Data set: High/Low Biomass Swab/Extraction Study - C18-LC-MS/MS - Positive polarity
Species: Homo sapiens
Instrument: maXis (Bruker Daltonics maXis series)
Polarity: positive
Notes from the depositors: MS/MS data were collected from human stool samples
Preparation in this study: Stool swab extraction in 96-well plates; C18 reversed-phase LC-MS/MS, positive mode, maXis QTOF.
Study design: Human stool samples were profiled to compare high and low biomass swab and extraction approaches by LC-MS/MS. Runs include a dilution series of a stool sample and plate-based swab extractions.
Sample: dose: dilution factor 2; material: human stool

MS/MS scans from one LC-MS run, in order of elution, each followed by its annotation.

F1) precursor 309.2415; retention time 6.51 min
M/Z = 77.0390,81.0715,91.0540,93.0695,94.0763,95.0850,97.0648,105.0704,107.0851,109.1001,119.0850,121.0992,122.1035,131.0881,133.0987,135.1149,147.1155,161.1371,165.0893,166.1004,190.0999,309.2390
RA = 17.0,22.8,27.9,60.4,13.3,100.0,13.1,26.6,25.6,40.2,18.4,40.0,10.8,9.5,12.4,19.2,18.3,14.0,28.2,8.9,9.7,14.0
ann = C6H5+,-,C7H7+,C7H9+,-,C7H11+,C6H9O+,C8H9+,C8H11+,C8H13+,C9H11+,-,-,-,-,-,C11H15+,-,-,-,-,precursor
What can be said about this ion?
Composition C19H33O3+; not identified further.
Candidates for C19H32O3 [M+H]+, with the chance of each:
  CCC(=CC(=O)OC)CCC=C(CC)CCC1OC1(C)CC, p=4%
  CC1(CO)C=C2CCC3C(C)(CO)CC(O)CC3(C)C2CC1, p=4%
  CC1(C=O)CCC2C(C)(CCC3C(C)(CO)CCCC32C)O1, p=4%
  not listed, p=88%

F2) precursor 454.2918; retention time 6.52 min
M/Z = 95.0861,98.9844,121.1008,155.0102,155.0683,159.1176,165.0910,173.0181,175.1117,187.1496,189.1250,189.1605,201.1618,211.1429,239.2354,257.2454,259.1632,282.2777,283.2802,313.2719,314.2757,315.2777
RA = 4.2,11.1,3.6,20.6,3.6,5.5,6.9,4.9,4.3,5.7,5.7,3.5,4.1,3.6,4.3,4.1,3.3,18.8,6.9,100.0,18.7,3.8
ann = C7H11+,H4O4P+,-,C3H8O5P+,-,-,C10H13O2+,-,C12H15O+,-,-,-,-,-,C16H31O+,C16H33O2+,-,C18H36NO+,-,C19H37O3+,-,-
Annotation?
Fragments are those of a lysophosphatidylethanolamine. Mass fits LPE 16:0, C21H44NO7P, as [M+H]+. The spectrum gives chain length, not branching or attachment site.

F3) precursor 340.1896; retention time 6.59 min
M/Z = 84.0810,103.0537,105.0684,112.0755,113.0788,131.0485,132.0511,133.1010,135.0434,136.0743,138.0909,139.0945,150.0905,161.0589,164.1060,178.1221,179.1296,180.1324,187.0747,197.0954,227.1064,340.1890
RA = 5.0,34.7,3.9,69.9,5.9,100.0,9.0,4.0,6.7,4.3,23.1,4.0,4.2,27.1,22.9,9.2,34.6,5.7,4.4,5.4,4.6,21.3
ann = C5H10N+,C8H7+,-,C6H10NO+,-,C9H7O+,-,-,C8H7O2+,C8H10NO+,C8H12NO+,-,C9H12NO+,C10H9O2+,C10H14NO+,C11H16NO+,C11H17NO+•,-,C12H11O2+,C14H13O+,C15H15O2+,precursor
Annotation?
Composition C21H26NO3+; not identified further.

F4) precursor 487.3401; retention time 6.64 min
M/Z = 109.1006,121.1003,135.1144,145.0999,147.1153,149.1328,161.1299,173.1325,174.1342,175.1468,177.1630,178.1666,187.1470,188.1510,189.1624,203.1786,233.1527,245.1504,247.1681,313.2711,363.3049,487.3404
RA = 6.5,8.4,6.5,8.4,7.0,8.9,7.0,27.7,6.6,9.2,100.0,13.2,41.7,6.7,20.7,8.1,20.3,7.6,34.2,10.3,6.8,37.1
ann = C8H13+,C9H13+,-,C11H13+,C11H15+,C11H17+,-,C13H17+,-,C13H19+,C13H21+,-,C14H19+,-,C14H21+,C15H23+,C15H21O2+,-,C16H23O2+,C19H37O3+,C27H39+,precursor
Annotation?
Likely formula C30H46O5 ([M+H]+, ion C30H47O5+). Likely class: Prenol lipids.

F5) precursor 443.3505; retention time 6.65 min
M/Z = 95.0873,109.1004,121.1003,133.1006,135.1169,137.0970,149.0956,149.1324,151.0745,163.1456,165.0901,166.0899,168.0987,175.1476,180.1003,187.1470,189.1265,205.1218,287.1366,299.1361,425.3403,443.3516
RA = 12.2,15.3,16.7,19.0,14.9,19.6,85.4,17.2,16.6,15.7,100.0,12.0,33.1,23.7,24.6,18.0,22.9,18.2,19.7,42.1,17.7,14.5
ann = -,C8H13+,C9H13+,C10H13+,C10H15+,-,C10H13O+,C11H17+,C9H11O2+,-,C10H13O2+,-,-,C13H19+,-,C14H19+,C13H17O+,C13H17O2+,-,-,C29H45O2+ loss of H2O,precursor
Best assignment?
Composition C29H47O3+; not identified further.

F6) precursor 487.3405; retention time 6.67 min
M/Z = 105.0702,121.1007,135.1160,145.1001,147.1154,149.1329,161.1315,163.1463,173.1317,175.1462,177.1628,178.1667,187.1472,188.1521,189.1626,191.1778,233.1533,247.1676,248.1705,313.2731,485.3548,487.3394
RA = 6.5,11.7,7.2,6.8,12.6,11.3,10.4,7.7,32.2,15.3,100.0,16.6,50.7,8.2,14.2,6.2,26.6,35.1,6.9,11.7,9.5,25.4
ann = C8H9+,C9H13+,C10H15+,C11H13+,C11H15+,C11H17+,C12H17+,-,C13H17+,-,C13H21+,-,C14H19+,-,C14H21+,C14H23+,C15H21O2+,C16H23O2+,-,C19H37O3+,-,precursor
What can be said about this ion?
Likely formula C30H46O5 ([M+H]+, ion C30H47O5+). Likely class: Prenol lipids.

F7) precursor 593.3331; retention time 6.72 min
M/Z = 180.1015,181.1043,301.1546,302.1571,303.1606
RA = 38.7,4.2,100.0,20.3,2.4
ann = C10H14NO2+,-,C17H21N2O3+,-,-
Identity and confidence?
Composition C33H45N4O6+; not identified further. Likely class: Tetrapyrroles and derivatives.

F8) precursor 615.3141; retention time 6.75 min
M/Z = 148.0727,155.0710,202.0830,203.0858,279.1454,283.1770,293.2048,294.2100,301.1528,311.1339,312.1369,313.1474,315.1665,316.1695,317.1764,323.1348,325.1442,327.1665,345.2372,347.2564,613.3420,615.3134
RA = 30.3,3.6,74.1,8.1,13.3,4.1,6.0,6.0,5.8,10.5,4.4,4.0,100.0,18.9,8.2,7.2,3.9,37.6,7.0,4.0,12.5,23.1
ann = C7H11NNaO+,-,C10H13NNaO2+,-,-,C16H24N2NaO+,C13H29N2O5+,-,C17H21N2O3+,C13H19N4O5+,-,-,-,-,-,-,-,-,-,-,-,precursor
Which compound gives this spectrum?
Likely formula C33H44N4O6 ([M+Na]+, ion C33H44N4NaO6+). Likely class: Tetrapyrroles and derivatives.
Candidates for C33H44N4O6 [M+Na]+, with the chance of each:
  C=CC1=C(C)C(Cc2[nH]c(CC3=C(CCC(=O)O)C(C)C(=CC4NC(=O)C(C)C4CC)N3)c(CCC(=O)O)c2C)NC1=O, p=14%
  not listed, p=86%

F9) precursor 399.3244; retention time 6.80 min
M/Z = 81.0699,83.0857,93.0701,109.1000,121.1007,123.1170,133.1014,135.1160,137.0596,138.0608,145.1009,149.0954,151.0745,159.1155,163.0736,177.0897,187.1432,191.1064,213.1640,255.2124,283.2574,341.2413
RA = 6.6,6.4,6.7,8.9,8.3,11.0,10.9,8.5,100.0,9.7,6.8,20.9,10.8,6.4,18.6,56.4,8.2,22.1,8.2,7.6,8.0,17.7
ann = C6H9+,C6H11+,C7H9+,C8H13+,C9H13+,C9H15+,C10H13+,C10H15+,C8H9O2+,-,C11H13+,C10H13O+,C9H11O2+,C12H15+,-,C11H13O2+,-,C12H15O2+,C16H21+,-,-,-
What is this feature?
Composition C27H43O2+; not identified further.
Candidates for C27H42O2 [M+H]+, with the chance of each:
  CC(C)=CCCC(C)=CCCC(C)CCCC1(C)CCc2cc(O)cc(C)c2O1, p=30%
  not listed, p=70%

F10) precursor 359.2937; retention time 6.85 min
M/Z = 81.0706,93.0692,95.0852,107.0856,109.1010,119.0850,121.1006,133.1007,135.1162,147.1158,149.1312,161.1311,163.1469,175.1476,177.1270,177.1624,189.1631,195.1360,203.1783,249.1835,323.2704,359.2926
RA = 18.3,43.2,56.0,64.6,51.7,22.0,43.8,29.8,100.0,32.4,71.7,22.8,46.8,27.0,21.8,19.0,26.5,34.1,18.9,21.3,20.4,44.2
ann = -,-,C7H11+,C8H11+,C8H13+,C9H11+,C9H13+,C10H13+,C10H15+,C11H15+,C11H17+,C12H17+,C12H19+,C13H19+,C12H17O+,C13H21+,C14H21+,-,C15H23+,C16H25O2+,-,precursor
What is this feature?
Putatively Lithocholic acid (C24H40O3, [M+H-H2O]+): C1CC2C3CCC4CC(O)CCC4(C)C3CCC2(C)C1C(C)CCC(=O)O Isomers are not excluded. Compound class: Lipids and lipid-like molecules > Steroids and steroid derivatives.

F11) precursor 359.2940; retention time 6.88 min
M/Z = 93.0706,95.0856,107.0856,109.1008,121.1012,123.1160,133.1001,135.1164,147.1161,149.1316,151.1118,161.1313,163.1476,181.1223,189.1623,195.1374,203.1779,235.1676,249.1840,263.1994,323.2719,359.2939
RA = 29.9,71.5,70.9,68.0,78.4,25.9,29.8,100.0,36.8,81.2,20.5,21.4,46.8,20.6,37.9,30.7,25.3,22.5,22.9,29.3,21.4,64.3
ann = -,C7H11+,C8H11+,C8H13+,C9H13+,C9H15+,C10H13+,C10H15+,C11H15+,C11H17+,C10H15O+,C12H17+,C12H19+,C11H17O2+,C14H21+,C12H19O2+,C15H23+,C15H23O2+,C16H25O2+,C17H27O2+ loss of C7H12,C24H35+ loss of 2 H2O,precursor
Best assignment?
[M+H-H2O]+, C24H40O3, CC(CCC(=O)O)C1CCC2C3CCC4CC(O)CCC4(C)C3CCC12C, Lithocholic acid [level 2]

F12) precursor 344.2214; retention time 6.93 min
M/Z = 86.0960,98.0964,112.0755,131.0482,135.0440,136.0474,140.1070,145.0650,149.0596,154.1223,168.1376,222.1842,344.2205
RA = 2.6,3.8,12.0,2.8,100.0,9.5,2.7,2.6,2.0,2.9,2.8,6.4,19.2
ann = C5H12N+ (*N1CCCCC1),C6H12N+,C6H10NO+ (*C(=O)N1CCCCC1),C9H7O+,C8H7O2+,-,C8H14NO+ (*CCC(=O)N1CCCCC1),C10H9O+,-,C9H16NO+ (*CCCC(=O)N1CCCCC1),-,C14H24NO+ (*C=CCCCCCCC(=O)N1CCCCC1),precursor
Annotation?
Piperolein B, C21H29NO3, [M+H]+, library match (level 2). SMILES O=C(CCCCCCC=Cc1ccc2c(c1)OCO2)N1CCCCC1. Class: Organoheterocyclic compounds > Benzodioxoles.

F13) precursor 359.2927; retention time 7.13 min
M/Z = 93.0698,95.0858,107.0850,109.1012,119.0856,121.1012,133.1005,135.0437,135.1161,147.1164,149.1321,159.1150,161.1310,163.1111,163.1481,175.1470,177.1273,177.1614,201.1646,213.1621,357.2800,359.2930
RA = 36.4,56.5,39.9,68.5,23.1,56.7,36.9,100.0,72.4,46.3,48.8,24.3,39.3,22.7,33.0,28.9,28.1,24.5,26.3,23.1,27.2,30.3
ann = C7H9+,C7H11+,C8H11+,C8H13+,C9H11+,C9H13+,C10H13+,C8H7O2+,C10H15+,C11H15+,C11H17+,-,C12H17+,C11H15O+,C12H19+,C13H19+,C12H17O+,-,-,C16H21+,-,precursor
Annotation?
Composition C24H39O2+; not identified further.

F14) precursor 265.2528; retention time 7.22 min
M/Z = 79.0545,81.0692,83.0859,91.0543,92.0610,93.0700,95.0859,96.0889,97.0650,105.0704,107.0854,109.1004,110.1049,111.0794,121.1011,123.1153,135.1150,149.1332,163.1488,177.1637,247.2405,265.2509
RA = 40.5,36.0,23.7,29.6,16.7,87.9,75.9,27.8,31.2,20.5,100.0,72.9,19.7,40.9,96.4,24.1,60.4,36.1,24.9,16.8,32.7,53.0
ann = C6H7+,C6H9+,C6H11+,C7H7+,C7H8+•,C7H9+,C7H11+,-,C6H9O+,C8H9+,C8H11+,C8H13+,-,C7H11O+,C9H13+,-,-,-,-,C13H21+ loss of C5H12O,C18H31+ loss of H2O,precursor
What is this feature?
Composition C18H33O+; not identified further.

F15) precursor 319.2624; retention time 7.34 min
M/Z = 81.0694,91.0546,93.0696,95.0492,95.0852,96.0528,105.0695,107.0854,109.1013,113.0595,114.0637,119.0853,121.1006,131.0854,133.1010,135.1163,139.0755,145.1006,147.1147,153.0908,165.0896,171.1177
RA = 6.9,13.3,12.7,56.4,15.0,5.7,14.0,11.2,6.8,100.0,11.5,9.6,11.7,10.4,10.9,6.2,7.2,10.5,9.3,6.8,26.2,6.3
ann = C6H9+,C7H7+,C7H9+,C6H7O+,C7H11+,-,C8H9+,C8H11+,C8H13+,C6H9O2+,-,C9H11+,C9H13+,C10H11+,C10H13+,C10H15+,C8H11O2+,C11H13+,-,C9H13O2+,C10H13O2+,-
Best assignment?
Composition C21H35O2+; not identified further.

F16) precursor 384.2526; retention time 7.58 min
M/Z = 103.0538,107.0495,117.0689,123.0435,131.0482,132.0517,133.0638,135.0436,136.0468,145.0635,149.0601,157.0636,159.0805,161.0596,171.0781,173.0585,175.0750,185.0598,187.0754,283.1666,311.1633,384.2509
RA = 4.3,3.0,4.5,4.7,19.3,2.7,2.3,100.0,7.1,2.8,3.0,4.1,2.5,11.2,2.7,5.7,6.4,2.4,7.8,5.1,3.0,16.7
ann = C8H7+,C7H7O+,C9H9+,C7H7O2+,C9H7O+,-,C9H9O+,C8H7O2+,-,C10H9O+,C9H9O2+,C11H9O+,C11H11O+,C10H9O2+,-,C11H9O2+,C11H11O2+,C12H9O2+,C12H11O2+,-,-,precursor
Best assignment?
[M+H]+ of guineensine (C24H33NO3); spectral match. CC(C)CNC(=O)C=CC=CCCCCCCC=Cc1ccc2c(c1)OCO2 Chain, branch and double-bond positions are not determined. (Benzodioxoles)

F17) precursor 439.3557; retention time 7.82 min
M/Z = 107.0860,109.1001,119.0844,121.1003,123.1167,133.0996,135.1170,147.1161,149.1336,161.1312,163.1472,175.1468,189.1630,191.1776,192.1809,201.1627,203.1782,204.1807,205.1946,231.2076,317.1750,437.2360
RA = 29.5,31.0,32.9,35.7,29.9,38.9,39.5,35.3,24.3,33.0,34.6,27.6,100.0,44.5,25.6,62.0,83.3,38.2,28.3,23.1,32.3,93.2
ann = C8H11+,C8H13+,C9H11+,C9H13+,C9H15+,-,C10H15+,C11H15+,-,C12H17+,C12H19+,C13H19+,C14H21+,-,-,C15H21+,C15H23+,-,C15H25+,-,-,-
Identity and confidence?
Composition C30H47O2+; not identified further.

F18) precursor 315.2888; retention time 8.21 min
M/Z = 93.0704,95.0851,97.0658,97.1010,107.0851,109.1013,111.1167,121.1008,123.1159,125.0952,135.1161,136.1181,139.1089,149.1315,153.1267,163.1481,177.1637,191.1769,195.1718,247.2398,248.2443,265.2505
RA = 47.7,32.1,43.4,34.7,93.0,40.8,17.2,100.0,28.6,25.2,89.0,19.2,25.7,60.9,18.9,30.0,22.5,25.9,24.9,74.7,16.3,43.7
ann = C7H9+,C7H11+,-,C7H13+,C8H11+,C8H13+,C8H15+,C9H13+,C9H15+,C8H13O+,C10H15+,-,-,C11H17+,C10H17O+,C12H19+,-,-,-,-,-,C18H33O+ loss of CH6O2
What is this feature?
Likely formula C19H38O3 ([M+H]+, ion C19H39O3+).

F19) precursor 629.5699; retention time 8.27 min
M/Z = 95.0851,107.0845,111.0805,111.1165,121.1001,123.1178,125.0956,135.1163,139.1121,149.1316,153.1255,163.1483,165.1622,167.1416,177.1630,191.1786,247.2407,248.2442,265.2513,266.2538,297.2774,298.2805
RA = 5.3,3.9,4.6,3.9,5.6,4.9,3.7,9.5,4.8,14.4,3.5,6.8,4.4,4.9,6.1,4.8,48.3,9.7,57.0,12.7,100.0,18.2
ann = C7H11+,-,C7H11O+,-,C9H13+,-,-,C10H15+,C9H15O+,C11H17+,-,C12H19+,C12H21+,C11H19O+,C13H21+,C14H23+,C18H31+,-,C18H33O+,-,C19H37O2+,-
Identity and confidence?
Composition C38H77O6+; not identified further. Likely class: Fatty Acyls.

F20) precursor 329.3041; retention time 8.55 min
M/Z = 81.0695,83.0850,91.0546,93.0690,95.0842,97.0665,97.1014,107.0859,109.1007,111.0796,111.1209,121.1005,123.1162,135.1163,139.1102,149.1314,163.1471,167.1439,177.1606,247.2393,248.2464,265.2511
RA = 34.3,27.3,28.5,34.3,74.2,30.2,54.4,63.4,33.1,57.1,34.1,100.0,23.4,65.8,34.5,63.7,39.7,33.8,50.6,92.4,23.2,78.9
ann = C6H9+,C6H11+,C7H7+,C7H9+,-,-,C7H13+,C8H11+,C8H13+,C7H11O+,-,C9H13+,C9H15+,C10H15+,-,C11H17+,C12H19+,-,-,-,-,C18H33O+ loss of C2H8O2
Best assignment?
Likely formula C20H40O3 ([M+H]+, ion C20H41O3+). Likely class: Fatty Acyls.
Candidates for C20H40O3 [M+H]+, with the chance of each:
  ethyl 12-hydroxyoctadecanoate, CCCCCCC(O)CCCCCCCCCCC(=O)OCC, p=6%
  ethyl 10-hydroxyoctadecanoate, CCCCCCCCC(O)CCCCCCCCC(=O)OCC, p=6%
  ethyl 9-hydroxyoctadecanoate, CCCCCCCCCC(O)CCCCCCCC(=O)OCC, p=4%
  ethyl 7-hydroxyoctadecanoate, CCCCCCCCCCCC(O)CCCCCC(=O)OCC, p=3%
  not listed, p=81%

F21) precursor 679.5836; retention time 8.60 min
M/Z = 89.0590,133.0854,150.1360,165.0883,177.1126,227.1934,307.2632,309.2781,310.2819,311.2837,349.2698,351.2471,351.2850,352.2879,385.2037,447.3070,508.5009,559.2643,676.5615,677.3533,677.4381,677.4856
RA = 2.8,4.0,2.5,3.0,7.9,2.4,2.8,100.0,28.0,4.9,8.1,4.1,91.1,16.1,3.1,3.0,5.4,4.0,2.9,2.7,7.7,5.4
ann = -,-,-,-,-,-,-,C20H37O2+,-,-,C20H38NaO3+,-,C20H40NaO3+,-,-,-,-,-,-,-,-,-
Annotation?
Composition C40H80NaO6+; not identified further. Likely class: Fatty Acyls.

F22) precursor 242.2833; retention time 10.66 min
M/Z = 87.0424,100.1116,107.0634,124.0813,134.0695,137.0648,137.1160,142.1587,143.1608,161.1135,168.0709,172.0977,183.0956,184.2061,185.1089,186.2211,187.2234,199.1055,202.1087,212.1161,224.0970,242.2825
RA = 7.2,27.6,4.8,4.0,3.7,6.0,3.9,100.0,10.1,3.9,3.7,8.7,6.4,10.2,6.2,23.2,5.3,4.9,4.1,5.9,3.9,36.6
ann = -,C6H14N+,-,-,-,-,-,C9H20N+,-,-,-,-,-,C12H26N+ loss of C4H10,-,C12H28N+ loss of C4H8,-,-,-,-,-,precursor
Annotation?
Composition C16H36N+; not identified further. Likely class: Organonitrogen compounds.
